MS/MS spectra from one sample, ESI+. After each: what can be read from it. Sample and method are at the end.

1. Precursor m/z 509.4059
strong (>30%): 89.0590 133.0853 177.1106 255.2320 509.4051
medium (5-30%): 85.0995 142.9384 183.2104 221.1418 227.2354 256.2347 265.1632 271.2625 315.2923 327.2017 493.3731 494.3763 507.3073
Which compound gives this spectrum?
Likely formula C27H56O8 ([M+H]+, ion C27H57O8+). Likely class: Organooxygen compounds. RT = 7.0 min.
Structure candidates for C27H56O8 [M+H]+, most likely first: CCCCCCCCCCCCCOCCOCCOCCOCCOCCOCCOCCO, p=20%; CC(C)CCCCCCCCCCOCCOCCOCCOCCOCCOCCOCCO, p=5%; none of these, p=75%
Peak assignments: 509.4051 = C27H57O8+ precursor; 493.3731 = C26H53O8+ (loss of CH4); 327.2017 = C14H31O8+ (loss of C13H26); 271.2625 = C17H35O2+; 265.1632 = C12H25O6+; 255.2320 = C16H31O2+; 227.2354 = C15H31O+; 183.2104 = C13H27+

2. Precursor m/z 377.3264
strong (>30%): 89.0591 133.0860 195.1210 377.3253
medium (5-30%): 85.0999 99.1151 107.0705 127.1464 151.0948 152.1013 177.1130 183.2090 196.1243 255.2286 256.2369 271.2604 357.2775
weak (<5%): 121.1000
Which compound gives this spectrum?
Likely formula C21H44O5 ([M+H]+, ion C21H45O5+). Likely class: Organooxygen compounds. RT = 7.1 min.
Structure candidates for C21H44O5 [M+H]+, most likely first: 2-[2-[2-(2-tridecoxyethoxy)ethoxy]ethoxy]ethanol, CCCCCCCCCCCCCOCCOCCOCCOCCO, p=48%; none of these, p=52%
Peak assignments: 377.3253 = C21H45O5+ precursor; 195.1210 = C8H19O5+ (loss of C13H26); 183.2090 = C13H27+ (loss of C8H18O5); 121.1000 = C9H13+; 107.0705 = C4H11O3+; 85.0999 = C6H13+

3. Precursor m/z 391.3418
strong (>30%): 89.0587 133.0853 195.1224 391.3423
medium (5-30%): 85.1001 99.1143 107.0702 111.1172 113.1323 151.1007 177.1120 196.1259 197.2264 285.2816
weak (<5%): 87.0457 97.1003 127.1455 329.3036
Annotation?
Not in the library, but it fragments like 3,6,9,12-Tetraoxatetracosan-1-ol (CCCCCCCCCCCCOCCOCCOCCOCCO) offset by +28.0313 = +C2H4. 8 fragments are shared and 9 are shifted. That gives C22H46O5 ([M+H]+). The link is tentative. RT = 7.4 min.
Peak assignments: 391.3423 = C22H47O5+ precursor; 197.2264 = C14H29+ (loss of C8H18O5); 195.1224 = C8H19O5+ (loss of C14H28); 113.1323 = C8H17+; 111.1172 = C8H15+; 107.0702 = C4H11O3+; 97.1003 = C7H13+; 85.1001 = C6H13+

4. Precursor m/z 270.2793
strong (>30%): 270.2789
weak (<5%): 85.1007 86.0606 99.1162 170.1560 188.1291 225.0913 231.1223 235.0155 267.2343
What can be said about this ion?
Ion formula C17H36NO+; adduct and structure open. RT = 7.7 min.
Structure candidates for C17H35NO [M+H]+, most likely first: N-(2-methyltetradecan-3-yl)acetamide, CCCCCCCCCCCC(NC(C)=O)C(C)C, p=12%; Capsi-amide, CC(=O)NCCCCCCCCCCCCC(C)C, p=4%; CCC(C)(C)CC(C)(C(=O)NC(C)C)C(C)(C)CC, p=4%; none of these, p=80%
Peak assignments: 270.2789 = C17H36NO+ precursor; 99.1162 = C7H15+ (loss of C10H21NO); 86.0606 = C4H8NO+ (loss of C13H28); 85.1007 = C6H13+ (loss of C11H23NO)

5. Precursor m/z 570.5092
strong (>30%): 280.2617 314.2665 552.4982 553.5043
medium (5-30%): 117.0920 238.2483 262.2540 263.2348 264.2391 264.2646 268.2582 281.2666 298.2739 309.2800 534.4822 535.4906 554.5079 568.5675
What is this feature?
Likely formula C34H67NO5 ([M+H]+, ion C34H68NO5+). Likely class: Sphingolipids. RT = 8.6 min.
Peak assignments: 552.4982 = C34H66NO4+ (loss of H2O); 314.2665 = C18H36NO3+; 298.2739 = C18H36NO2+; 280.2617 = C18H34NO+; 263.2348 = C18H31O+

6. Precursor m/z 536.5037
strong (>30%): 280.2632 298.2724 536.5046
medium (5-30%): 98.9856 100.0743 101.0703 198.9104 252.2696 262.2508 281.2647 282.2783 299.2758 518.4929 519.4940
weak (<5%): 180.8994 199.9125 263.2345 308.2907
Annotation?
Likely formula C34H65NO3 ([M+H]+, ion C34H66NO3+). RT = 8.9 min.
Peak assignments: 536.5046 = C34H66NO3+ precursor; 518.4929 = C34H64NO2+ (loss of H2O); 298.2724 = C18H36NO2+; 282.2783 = C18H36NO+; 280.2632 = C18H34NO+; 263.2345 = C18H31O+; 262.2508 = C18H32N+

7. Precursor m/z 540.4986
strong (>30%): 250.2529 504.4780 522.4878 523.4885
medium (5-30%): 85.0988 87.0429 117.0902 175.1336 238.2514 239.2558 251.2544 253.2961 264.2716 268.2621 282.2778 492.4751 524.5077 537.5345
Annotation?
Ion formula C33H66NO4+; adduct and structure open. RT = 9.3 min.
Peak assignments: 522.4878 = C33H64NO3+ (loss of H2O); 504.4780 = C33H62NO2+ (loss of 2 H2O); 492.4751 = C32H62NO2+ (loss of CH4O2); 282.2778 = C18H36NO+; 268.2621 = C17H34NO+; 250.2529 = C17H32N+; 238.2514 = C16H32N+; 117.0902 = C6H13O2+; 87.0429 = C4H7O2+

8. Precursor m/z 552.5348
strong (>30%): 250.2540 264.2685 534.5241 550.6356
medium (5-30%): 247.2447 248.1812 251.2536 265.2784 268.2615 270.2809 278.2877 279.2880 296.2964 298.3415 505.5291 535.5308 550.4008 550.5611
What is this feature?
ceramide; Cer 35:1;O2; C35H69NO3; [M+H]+. RT = 10.3 min.
Peak assignments: 534.5241 = C35H68NO2+ (loss of H2O); 268.2615 = C17H34NO+; 264.2685 = C18H34N+

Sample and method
Organism or sample type: Homo sapiens
Acquired on: maXis impact HD
Method: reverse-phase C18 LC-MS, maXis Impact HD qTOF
Material: stool (fecal swab)
Extract: 90% ethanol-water
Project: American Gut Phase 1 - Metabolomics
